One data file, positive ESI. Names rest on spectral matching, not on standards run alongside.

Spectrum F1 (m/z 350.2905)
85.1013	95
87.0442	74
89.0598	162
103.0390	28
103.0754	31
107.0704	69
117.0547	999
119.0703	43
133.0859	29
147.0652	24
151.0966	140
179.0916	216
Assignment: Likely formula C18H36O5 ([M+NH4]+, ion C18H40NO5+). (p = 0.96). Eluted at 11.0 min.
Candidates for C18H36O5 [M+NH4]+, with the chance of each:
  CCCCCCCCCCCOCCOCCOCC(=O)OC (in silico), p=0.08
  CCCCCCCCCCCOCCOCCOCCOC=O (in silico), p=0.04
  other, p=0.88
Fragment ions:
  179.0916 C7H15O5+
  151.0966 C6H15O4+
  119.0703 C5H11O3+
  117.0547 C5H9O3+
  107.0704 C4H11O3+
  87.0442 C4H7O2+
  85.1013 C6H13+

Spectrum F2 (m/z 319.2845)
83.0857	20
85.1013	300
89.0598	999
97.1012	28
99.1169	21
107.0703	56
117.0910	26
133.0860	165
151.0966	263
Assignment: C18H38O4, [M+H]+: Triethylene Glycol Monododecyl Ether or an isomer (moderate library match). CCCCCCCCCCCCOCCOCCOCCO Chain, branch and double-bond positions are not determined. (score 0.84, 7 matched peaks). Eluted at 11.0 min.
Fragment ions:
  151.0966 C6H15O4+
  107.0703 C4H11O3+
  99.1169 C7H15+
  97.1012 C7H13+
  85.1013 C6H13+

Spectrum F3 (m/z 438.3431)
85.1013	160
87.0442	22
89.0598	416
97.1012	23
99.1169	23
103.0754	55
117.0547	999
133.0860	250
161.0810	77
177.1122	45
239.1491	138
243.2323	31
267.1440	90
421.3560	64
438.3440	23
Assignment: Likely formula C22H44O7 ([M+NH4]+, ion C22H48NO7+). (p = 0.98). Eluted at 11.0 min.
Candidates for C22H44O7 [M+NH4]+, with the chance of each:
  CCCCCCCCCCCOCCOCCOCCOCCOCC(=O)OC (in silico), p=0.17
  other, p=0.83
Fragment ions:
  438.3440 precursor
  267.1440 C11H23O7+
  239.1491 C10H23O6+
  177.1122 C8H17O4+
  161.0810 C7H13O4+
  133.0860 C6H13O3+
  117.0547 C5H9O3+
  103.0754 C5H11O2+
  89.0598 C4H9O2+
  85.1013 C6H13+

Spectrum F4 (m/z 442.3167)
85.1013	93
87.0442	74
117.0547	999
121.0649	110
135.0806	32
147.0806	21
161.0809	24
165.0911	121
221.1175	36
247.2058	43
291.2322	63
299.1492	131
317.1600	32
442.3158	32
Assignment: Likely formula C24H40O6 ([M+NH4]+, ion C24H44NO6+). (p = 0.98). Eluted at 11.0 min.
Candidates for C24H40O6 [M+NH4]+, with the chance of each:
  CCCCCCCCCc1ccc(OCCOCCOCCOCC(=O)OC)cc1, p=0.43
  CCCCCCC(C)(C)c1ccc(OCCOCCOCCOCC(=O)OC)cc1 (in silico), p=0.04
  other, p=0.53
Fragment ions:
  442.3158 precursor
  299.1492 C15H23O6+
  291.2322 C19H31O2+
  247.2058 C17H27O+
  165.0911 C10H13O2+
  121.0649 C8H9O+
  117.0547 C5H9O3+
  87.0442 C4H7O2+
  85.1013 C6H13+

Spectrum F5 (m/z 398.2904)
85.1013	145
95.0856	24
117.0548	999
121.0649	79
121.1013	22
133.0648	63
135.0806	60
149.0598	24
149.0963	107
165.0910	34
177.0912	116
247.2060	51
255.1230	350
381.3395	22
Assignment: The ion is C22H40NO5+. (p = 1.00). Eluted at 11.1 min.
Fragment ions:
  255.1230 C13H19O5+
  247.2060 C17H27O+
  177.0912 C11H13O2+
  149.0963 C10H13O+
  135.0806 C9H11O+
  133.0648 C9H9O+
  121.0649 C8H9O+
  117.0548 C5H9O3+
  85.1013 C6H13+

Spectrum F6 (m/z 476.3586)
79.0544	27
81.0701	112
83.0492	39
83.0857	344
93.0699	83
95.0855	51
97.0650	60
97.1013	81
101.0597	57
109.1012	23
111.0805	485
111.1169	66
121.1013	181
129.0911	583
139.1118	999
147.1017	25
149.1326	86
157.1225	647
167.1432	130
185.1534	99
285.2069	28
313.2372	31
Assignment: Likely formula C25H46O7 ([M+NH4]+, ion C25H50NO7+). Class: Fatty Acyls. (p = 0.99). Eluted at 11.1 min.
Fragment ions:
  185.1534 C11H21O2+
  167.1432 C11H19O+
  157.1225 C9H17O2+
  149.1326 C11H17+
  139.1118 C9H15O+
  129.0911 C7H13O2+
  121.1013 C9H13+
  111.1169 C8H15+
  111.0805 C7H11O+
  101.0597 C5H9O2+
  97.1013 C7H13+
  97.0650 C6H9O+
  95.0855 C7H11+
  93.0699 C7H9+
  83.0857 C6H11+
  81.0701 C6H9+

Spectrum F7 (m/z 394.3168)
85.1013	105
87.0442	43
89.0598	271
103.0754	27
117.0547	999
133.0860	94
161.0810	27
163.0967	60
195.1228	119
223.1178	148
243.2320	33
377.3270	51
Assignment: Likely formula C20H40O6 ([M+NH4]+, ion C20H44NO6+). (p = 0.99). Eluted at 11.0 min.
Candidates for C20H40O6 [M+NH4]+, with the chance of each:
  CCCCCCCCCCCOCCOCCOCCOCC(=O)OC (in silico), p=0.12
  other, p=0.88
Fragment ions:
  223.1178 C9H19O6+
  195.1228 C8H19O5+
  163.0967 C7H15O4+
  133.0860 C6H13O3+
  117.0547 C5H9O3+
  89.0598 C4H9O2+
  87.0442 C4H7O2+
  85.1013 C6H13+

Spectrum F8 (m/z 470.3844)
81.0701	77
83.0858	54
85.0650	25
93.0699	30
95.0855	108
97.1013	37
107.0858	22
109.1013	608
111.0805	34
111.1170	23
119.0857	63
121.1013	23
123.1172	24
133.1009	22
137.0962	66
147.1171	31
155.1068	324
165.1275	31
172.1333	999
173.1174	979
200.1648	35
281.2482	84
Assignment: The ion is C27H52NO5+. (p = 0.94). Eluted at 11.0 min.
Fragment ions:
  281.2482 C18H33O2+
  173.1174 C9H17O3+
  172.1333 C9H18NO2+
  155.1068 C9H15O2+
  137.0962 C9H13O+
  119.0857 C9H11+
  109.1013 C8H13+
  95.0855 C7H11+
  83.0858 C6H11+
  81.0701 C6H9+

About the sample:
Source given for the study: environmental samples
Instrument: Q Exactive
Preparation in this study: Seawater acidified, solid phase extraction on PPL cartridges, eluted with 100% methanol; reverse phase C18 LC-MS on Q Exactive, positive electrospray.
Extract: solid phase extraction (PPL), methanol
Material: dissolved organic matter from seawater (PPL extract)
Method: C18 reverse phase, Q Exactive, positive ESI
Data set: Lab ETNP 2017 and 2018
